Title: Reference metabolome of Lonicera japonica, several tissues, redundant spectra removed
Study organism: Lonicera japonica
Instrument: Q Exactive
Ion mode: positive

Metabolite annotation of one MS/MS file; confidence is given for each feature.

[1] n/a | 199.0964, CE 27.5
peak 167.0703 I=999 [C9H11O3+ (loss of CH4O)]
peak 121.0650 I=438 [C8H9O+ (loss of C2H6O3)]
peak 93.0704 I=415 [C7H9+]
peak 139.0753 I=308 [C8H11O2+ (loss of C2H4O2)]
peak 79.0549 I=263 [C6H7+]
peak 91.0548 I=217 [C7H7+]
peak 123.0805 I=146 [C8H11O+ (loss of C2H4O3)]
peak 116.9723 I=135
peak 181.0861 I=126 [C10H13O3+ (loss of H2O)]
peak 95.0496 I=124 [C6H7O+]
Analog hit: Papyracillic acid A | C=C1C(C)C(C)(O)OC12OC(=O)C=C2OC | [M+H]+ | delta -27.9949 | -CO. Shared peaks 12, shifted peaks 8. Formula C10H14O4, [M+H]+. The formula is firmer than the structure.

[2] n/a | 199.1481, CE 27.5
peak 199.1483 I=999 [C15H19+ (precursor)]
peak 157.1013 I=605 [C12H13+ (loss of C3H6)]
peak 143.0856 I=342 [C11H11+ (loss of C4H8)]
peak 142.0778 I=222 [C11H10+•]
peak 171.1169 I=222 [C13H15+ (loss of C2H4)]
peak 184.1247 I=184 [C14H16+•]
peak 119.0859 I=172 [C9H11+ (loss of C6H8)]
peak 105.0703 I=169 [C8H9+ (loss of C7H10)]
peak 169.1014 I=148 [C13H13+ (loss of C2H6)]
peak 156.0935 I=129 [C12H12+•]
The ion is C15H19+.

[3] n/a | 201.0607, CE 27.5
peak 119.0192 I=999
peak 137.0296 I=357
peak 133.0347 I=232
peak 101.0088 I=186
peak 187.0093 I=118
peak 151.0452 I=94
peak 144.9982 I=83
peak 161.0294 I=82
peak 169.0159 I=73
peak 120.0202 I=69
Unknown.

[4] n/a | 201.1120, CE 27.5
peak 91.0548 I=999 [C7H7+]
peak 93.0704 I=993 [C7H9+]
peak 141.0545 I=706 [C7H9O3+ (loss of C3H8O)]
peak 67.0550 I=662 [C5H7+]
peak 95.0496 I=627 [C6H7O+]
peak 79.0549 I=590 [C6H7+]
peak 119.0859 I=545 [C9H11+ (loss of CH6O4)]
peak 183.1017 I=309 [C10H15O3+ (loss of H2O)]
peak 81.0706 I=308 [C6H9+]
peak 95.0861 I=288 [C7H11+]
Likely formula C10H16O4 ([M+H]+, ion C10H17O4+).

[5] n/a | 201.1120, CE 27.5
peak 111.0808 I=999 [C7H11O+ (loss of C3H6O3)]
peak 155.0703 I=250 [C8H11O3+ (loss of C2H6O)]
peak 109.0652 I=134 [C7H9O+ (loss of C3H8O3)]
peak 183.1017 I=118 [C10H15O3+ (loss of H2O)]
peak 93.0704 I=106 [C7H9+]
peak 95.0860 I=105 [C7H11+]
peak 91.0548 I=80 [C7H7+]
peak 67.0550 I=73 [C5H7+]
peak 137.0962 I=72 [C9H13O+ (loss of CH2O2 + H2O)]
peak 123.0804 I=69 [C8H11O+ (loss of C2H6O3)]
The ion is C10H17O4+.

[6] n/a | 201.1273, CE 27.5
peak 131.0856 I=999 [C10H11+ (loss of C4H6O)]
peak 91.0548 I=699 [C7H7+]
peak 117.0702 I=570 [C9H9+ (loss of C5H8O)]
peak 201.1275 I=528 [C14H17O+ (precursor)]
peak 145.1012 I=410 [C11H13+ (loss of C3H4O)]
peak 159.0806 I=385 [C11H11O+ (loss of C3H6)]
peak 95.0861 I=381 [C7H11+]
peak 129.0701 I=293 [C10H9+ (loss of C4H8O)]
peak 141.0698 I=272 [C11H9+ (loss of C3H8O)]
peak 67.0550 I=263 [C5H7+]
The ion is C14H17O+.

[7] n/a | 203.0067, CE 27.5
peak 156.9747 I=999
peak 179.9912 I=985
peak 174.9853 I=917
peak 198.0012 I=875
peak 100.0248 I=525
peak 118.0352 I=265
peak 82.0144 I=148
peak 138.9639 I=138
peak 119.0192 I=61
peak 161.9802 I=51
No confident match or formula.

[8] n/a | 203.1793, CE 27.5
peak 203.1796 I=999 [C15H23+ (precursor)]
peak 133.1013 I=720 [C10H13+ (loss of C5H10)]
peak 119.0858 I=691 [C9H11+ (loss of C6H12)]
peak 105.0703 I=508 [C8H9+ (loss of C7H14)]
peak 147.1168 I=499 [C11H15+ (loss of C4H8)]
peak 95.0861 I=470 [C7H11+]
peak 109.1015 I=283 [C8H13+ (loss of C7H10)]
peak 161.1325 I=254 [C12H17+ (loss of C3H6)]
peak 81.0705 I=232 [C6H9+]
peak 107.0860 I=232 [C8H11+ (loss of C7H12)]
The ion is C15H23+.

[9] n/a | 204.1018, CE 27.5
peak 204.1020 I=999 [C12H14NO2+ (precursor)]
peak 60.0453 I=118 [C2H6NO+]
peak 144.0808 I=77 [C10H10N+ (loss of C2H4O2)]
peak 91.0548 I=65 [C7H7+]
peak 97.0289 I=56 [C5H5O2+]
peak 145.0648 I=47 [C10H9O+ (loss of C2H5NO)]
peak 158.0964 I=47 [C11H12N+ (loss of CH2O2)]
peak 96.0449 I=45 [C5H6NO+]
peak 114.0553 I=42 [C5H8NO2+ (loss of C7H6)]
peak 145.0886 I=39 [C10H11N+•]
The ion is C12H14NO2+.

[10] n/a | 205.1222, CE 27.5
peak 121.0649 I=999 [C8H9O+ (loss of C5H8O)]
peak 93.0704 I=583 [C7H9+]
peak 91.0548 I=172 [C7H7+]
peak 205.1222 I=144 [C13H17O2+ (precursor)]
peak 159.1169 I=83 [C12H15+ (loss of CH2O2)]
peak 95.0496 I=57 [C6H7O+]
peak 149.0233 I=56
peak 105.0703 I=39
peak 103.0546 I=34
peak 53.0395 I=32
The ion is C13H17O2+.

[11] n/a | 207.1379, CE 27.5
peak 95.0861 I=999 [C7H11+]
peak 149.0962 I=774 [C10H13O+ (loss of C3H6O)]
peak 123.0807 I=649 [C8H11O+ (loss of C5H8O)]
peak 207.1380 I=497 [C13H19O2+ (precursor)]
peak 119.0859 I=355 [C9H11+ (loss of C4H8O2)]
peak 67.0551 I=338 [C5H7+]
peak 189.1272 I=296 [C13H17O+ (loss of H2O)]
peak 107.0859 I=267 [C8H11+]
peak 161.1323 I=251 [C12H17+ (loss of CH2O2)]
peak 105.0705 I=223 [C8H9+]
The ion is C13H19O2+.
Ranked candidates for C13H18O2 [M+H]+: 4-Oxo-b-ionone, CC(=O)C=CC1=C(C)C(=O)CCC1(C)C, p=0.08 | 3,5,5-trimethyl-4-[(E)-3-oxobut-1-enyl]cyclohex-2-en-1-one, CC(=O)C=CC1C(C)=CC(=O)CC1(C)C, p=0.05 | not listed, p=0.87

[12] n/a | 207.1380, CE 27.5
peak 93.0704 I=999 [C7H9+]
peak 91.0548 I=576 [C7H7+]
peak 147.1168 I=469 [C11H15+ (loss of C2H4O2)]
peak 79.0549 I=440 [C6H7+]
peak 67.0551 I=282 [C5H7+]
peak 105.0703 I=258 [C8H9+]
peak 81.0706 I=219 [C6H9+]
peak 207.1377 I=213 [C13H19O2+ (precursor)]
peak 171.1168 I=189 [C13H15+ (loss of 2 H2O)]
peak 95.0497 I=176 [C6H7O+]
The ion is C13H19O2+.
